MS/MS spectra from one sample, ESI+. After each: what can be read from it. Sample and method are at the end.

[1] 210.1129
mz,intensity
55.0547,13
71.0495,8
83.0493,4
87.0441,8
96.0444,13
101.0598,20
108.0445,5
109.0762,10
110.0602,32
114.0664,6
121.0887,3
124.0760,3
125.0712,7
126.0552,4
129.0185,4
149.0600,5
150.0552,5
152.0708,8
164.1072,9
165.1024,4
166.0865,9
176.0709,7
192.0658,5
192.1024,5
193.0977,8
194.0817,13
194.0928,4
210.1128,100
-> Ion formula C11H16NO3+; adduct and structure open. Estimated probability 0.99. RT = 20 s.
Peak formulas, by exact mass: m/z 55.0547 C4H7+; m/z 71.0495 C4H7O+; m/z 83.0493 C5H7O+; m/z 87.0441 C4H7O2+; m/z 96.0444 C5H6NO+; m/z 101.0598 C5H9O2+; m/z 108.0445 C6H6NO+; m/z 110.0602 C6H8NO+; m/z 124.0760 C7H10NO+ (loss of C4H6O2); m/z 126.0552 C6H8NO2+ (loss of C5H8O); m/z 149.0600 C9H9O2+ (loss of C2H7NO); m/z 150.0552 C8H8NO2+ (loss of C3H8O); m/z 152.0708 C8H10NO2+ (loss of C3H6O); m/z 164.1072 C10H14NO+ (loss of CH2O2); m/z 166.0865 C9H12NO2+ (loss of C2H4O); m/z 176.0709 C10H10NO2+ (loss of CH6O); m/z 192.1024 C11H14NO2+ (loss of H2O); m/z 194.0817 C10H12NO3+ (loss of CH4); m/z 210.1128 precursor

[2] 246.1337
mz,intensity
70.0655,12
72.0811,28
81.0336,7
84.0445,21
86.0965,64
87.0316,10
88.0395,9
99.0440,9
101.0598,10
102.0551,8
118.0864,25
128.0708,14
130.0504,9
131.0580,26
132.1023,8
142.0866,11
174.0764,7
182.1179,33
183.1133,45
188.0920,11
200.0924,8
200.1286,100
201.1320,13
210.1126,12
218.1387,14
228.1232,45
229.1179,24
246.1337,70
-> Ion formula C11H20NO5+; adduct and structure open. Likely class: Carboxylic acids and derivatives. Estimated probability 0.95. RT = 25 s.
Peak formulas, by exact mass: m/z 70.0655 C4H8N+; m/z 72.0811 C4H10N+; m/z 81.0336 C5H5O+; m/z 84.0445 C4H6NO+; m/z 86.0965 C5H12N+; m/z 88.0395 C3H6NO2+; m/z 99.0440 C5H7O2+; m/z 101.0598 C5H9O2+; m/z 102.0551 C4H8NO2+; m/z 118.0864 C5H12NO2+; m/z 128.0708 C6H10NO2+; m/z 130.0504 C5H8NO3+; m/z 132.1023 C6H14NO2+; m/z 142.0866 C7H12NO2+; m/z 174.0764 C7H12NO4+ (loss of C4H8O); m/z 182.1179 C10H16NO2+ (loss of CH2O2 + H2O); m/z 188.0920 C8H14NO4+ (loss of C3H6O); m/z 200.0924 C9H14NO4+ (loss of C2H6O); m/z 200.1286 C10H18NO3+ (loss of CH2O2); m/z 210.1126 C11H16NO3+ (loss of 2 H2O); m/z 218.1387 C10H20NO4+ (loss of CO); m/z 228.1232 C11H18NO4+ (loss of H2O); m/z 246.1337 precursor

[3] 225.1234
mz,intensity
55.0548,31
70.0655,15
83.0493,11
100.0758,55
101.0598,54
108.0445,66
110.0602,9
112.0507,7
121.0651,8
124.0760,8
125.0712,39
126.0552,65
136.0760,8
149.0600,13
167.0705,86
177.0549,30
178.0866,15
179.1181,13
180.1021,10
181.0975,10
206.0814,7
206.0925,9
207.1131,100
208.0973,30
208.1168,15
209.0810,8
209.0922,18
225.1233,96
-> Ion formula C11H17N2O3+; adduct and structure open. Estimated probability 0.99. RT = 25 s.
Peak formulas, by exact mass: m/z 55.0548 C4H7+; m/z 70.0655 C4H8N+; m/z 83.0493 C5H7O+; m/z 100.0758 C5H10NO+; m/z 101.0598 C5H9O2+; m/z 108.0445 C6H6NO+; m/z 110.0602 C6H8NO+; m/z 121.0651 C8H9O+; m/z 124.0760 C7H10NO+; m/z 125.0712 C6H9N2O+; m/z 126.0552 C6H8NO2+ (loss of C5H9NO); m/z 136.0760 C8H10NO+ (loss of C3H7NO2); m/z 149.0600 C9H9O2+ (loss of C2H8N2O); m/z 167.0705 C9H11O3+ (loss of C2H6N2); m/z 178.0866 C10H12NO2+ (loss of CH5NO); m/z 179.1181 C10H15N2O+ (loss of CH2O2); m/z 180.1021 C10H14NO2+ (loss of CH3NO); m/z 181.0975 C9H13N2O2+ (loss of C2H4O); m/z 207.1131 C11H15N2O2+ (loss of H2O); m/z 208.0973 C11H14NO3+ (loss of NH3); m/z 209.0922 C10H13N2O3+ (loss of CH4); m/z 225.1233 precursor

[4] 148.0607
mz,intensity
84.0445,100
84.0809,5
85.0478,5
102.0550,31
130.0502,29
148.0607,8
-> glutamic acid, C5H9NO4, [M+H]+, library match (level 2). SMILES NC(CCC(=O)O)C(=O)O Isomers are not excluded. RT = 26 s.
Peak formulas, by exact mass: m/z 84.0445 C4H6NO+ (loss of CH2O2 + H2O); m/z 102.0550 C4H8NO2+ (loss of CH2O2); m/z 130.0502 C5H8NO3+ (loss of H2O); m/z 148.0607 precursor

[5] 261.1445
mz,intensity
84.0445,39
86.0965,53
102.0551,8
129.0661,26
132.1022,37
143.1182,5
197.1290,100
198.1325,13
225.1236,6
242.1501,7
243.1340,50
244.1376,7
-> Likely formula C11H20N2O5 ([M+H]+, ion C11H21N2O5+). Likely class: Carboxylic acids and derivatives. Estimated probability 0.98. RT = 34 s.
Candidates for C11H20N2O5 [M+H]+, with the chance of each: 0.43 glutamylisoleucine, CCC(C)C(NC(=O)C(N)CCC(=O)O)C(=O)O; 0.03 Glu-Leu, CC(C)CC(NC(=O)C(N)CCC(=O)O)C(=O)O; 0.03 gamma-Glu-Ile, CCC(C)C(NC(=O)CCC(N)C(=O)O)C(=O)O; 0.51 none of these
Peak formulas, by exact mass: m/z 84.0445 C4H6NO+; m/z 86.0965 C5H12N+; m/z 102.0551 C4H8NO2+; m/z 129.0661 C5H9N2O2+; m/z 132.1022 C6H14NO2+; m/z 143.1182 C7H15N2O+; m/z 197.1290 C10H17N2O2+ (loss of CH2O2 + H2O); m/z 225.1236 C11H17N2O3+ (loss of 2 H2O); m/z 243.1340 C11H19N2O4+ (loss of H2O)

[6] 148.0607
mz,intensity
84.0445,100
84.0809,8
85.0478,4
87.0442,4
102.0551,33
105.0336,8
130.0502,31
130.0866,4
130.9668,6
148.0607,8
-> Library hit: glutamic acid; C5H9NO4; [M+H]+; NC(CCC(=O)O)C(=O)O. Compound class: Organic acids and derivatives > Carboxylic acids and derivatives. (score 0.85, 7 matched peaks). RT = 37 s.
Peak formulas, by exact mass: m/z 84.0445 C4H6NO+ (loss of CH2O2 + H2O); m/z 102.0551 C4H8NO2+ (loss of CH2O2); m/z 130.0502 C5H8NO3+ (loss of H2O); m/z 148.0607 precursor

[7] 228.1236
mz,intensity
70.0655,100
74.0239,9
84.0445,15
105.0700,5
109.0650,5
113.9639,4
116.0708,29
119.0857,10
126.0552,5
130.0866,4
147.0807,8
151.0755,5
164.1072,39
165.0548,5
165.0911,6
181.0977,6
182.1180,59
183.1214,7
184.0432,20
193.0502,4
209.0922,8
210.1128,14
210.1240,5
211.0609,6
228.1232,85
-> Ion formula C11H18NO4+; adduct and structure open. Estimated probability 1.00. RT = 37 s.
Peak formulas, by exact mass: m/z 70.0655 C4H8N+; m/z 74.0239 C2H4NO2+; m/z 84.0445 C4H6NO+; m/z 105.0700 C8H9+; m/z 109.0650 C7H9O+; m/z 116.0708 C5H10NO2+; m/z 119.0857 C9H11+; m/z 126.0552 C6H8NO2+; m/z 130.0866 C6H12NO2+ (loss of C5H6O2); m/z 147.0807 C10H11O+ (loss of CH7NO3); m/z 151.0755 C9H11O2+ (loss of C2H7NO2); m/z 164.1072 C10H14NO+ (loss of CH2O2 + H2O); m/z 165.0548 C9H9O3+ (loss of C2H9NO); m/z 165.0911 C10H13O2+ (loss of CH5NO2); m/z 182.1180 C10H16NO2+ (loss of CH2O2); m/z 210.1128 C11H16NO3+ (loss of H2O); m/z 228.1232 precursor

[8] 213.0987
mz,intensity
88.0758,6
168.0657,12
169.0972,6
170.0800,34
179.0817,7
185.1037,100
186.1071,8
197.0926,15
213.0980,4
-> Likely formula C8H12N4O3 ([M+H]+, ion C8H13N4O3+). Estimated probability 0.92. RT = 42 s.
Candidates for C8H12N4O3 [M+H]+, with the chance of each: 0.48 CN(C=O)c1c(N)n(C)c(=O)n(C)c1=O; 0.52 none of these
Peak formulas, by exact mass: m/z 88.0758 C4H10NO+; m/z 170.0800 C6H10N4O2+•; m/z 185.1037 C7H13N4O2+ (loss of CO); m/z 213.0980 precursor
